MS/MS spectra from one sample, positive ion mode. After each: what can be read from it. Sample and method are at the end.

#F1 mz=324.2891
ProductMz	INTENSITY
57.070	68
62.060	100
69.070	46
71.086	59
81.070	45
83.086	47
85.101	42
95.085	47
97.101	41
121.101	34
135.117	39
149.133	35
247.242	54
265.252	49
[M+H]+ of NAE 18:2, C20H37NO2 (rule-based lipid annotation). The chain is known only by its carbons and double bonds. tR 6.9 min.

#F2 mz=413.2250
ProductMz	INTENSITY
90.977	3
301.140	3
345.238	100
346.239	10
No annotation. tR 6.9 min.

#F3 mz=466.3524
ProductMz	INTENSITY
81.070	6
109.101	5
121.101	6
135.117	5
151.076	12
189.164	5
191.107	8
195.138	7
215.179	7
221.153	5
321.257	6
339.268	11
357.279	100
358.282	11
Peaks explained: 357.279 C24H37O2+, 339.268 C24H35O+, 191.107 C12H15O2+, 151.076 C9H11O2+. Composition C27H48NO5+; not identified further. Estimated probability 0.99. tR 6.9 min.

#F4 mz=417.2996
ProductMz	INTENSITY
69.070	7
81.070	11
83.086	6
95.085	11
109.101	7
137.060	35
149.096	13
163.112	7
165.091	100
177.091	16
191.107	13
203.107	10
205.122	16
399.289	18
Peaks explained: 399.289 C26H39O3+, 205.122 C13H17O2+, 191.107 C12H15O2+, 177.091 C11H13O2+, 165.091 C10H13O2+, 137.060 C8H9O2+. Best ion formula, uncertain: C26H41O4+. Estimated probability 0.76. tR 6.9 min.

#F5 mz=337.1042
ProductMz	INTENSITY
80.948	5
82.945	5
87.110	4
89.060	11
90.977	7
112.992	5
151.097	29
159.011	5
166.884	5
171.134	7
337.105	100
Unknown. tR 7.0 min.

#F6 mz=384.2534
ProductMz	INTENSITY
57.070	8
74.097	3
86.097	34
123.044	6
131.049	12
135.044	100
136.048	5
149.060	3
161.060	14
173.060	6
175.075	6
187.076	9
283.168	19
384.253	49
[M+H]+, C24H33NO3, CC(C)CNC(=O)C=CC=CCCCCCCC=Cc1ccc2c(c1)OCO2, guineensine [level 2] Chain, branch and double-bond positions are not determined. tR 7.3 min.

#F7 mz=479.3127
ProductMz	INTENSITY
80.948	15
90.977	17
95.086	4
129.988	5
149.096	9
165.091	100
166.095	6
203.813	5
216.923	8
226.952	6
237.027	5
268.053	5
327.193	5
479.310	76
No confident match or formula. tR 7.3 min.

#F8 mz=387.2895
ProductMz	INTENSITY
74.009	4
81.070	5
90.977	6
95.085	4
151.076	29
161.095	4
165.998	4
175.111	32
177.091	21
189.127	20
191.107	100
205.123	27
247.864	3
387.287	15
Assigned ions: 205.123 C13H17O2+, 191.107 C12H15O2+, 175.111 C12H15O+, 151.076 C9H11O2+. Best ion formula, uncertain: C25H39O3+. Estimated probability 0.89. tR 7.3 min.

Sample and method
Organism: Homo sapiens
Acquired on: Q Exactive
Treatment: stored dry (no buffer)
Material: stool
Method: C18 RP UHPLC positive, Q Exactive
Data set: Neurogerm Core buffer-stored samples.
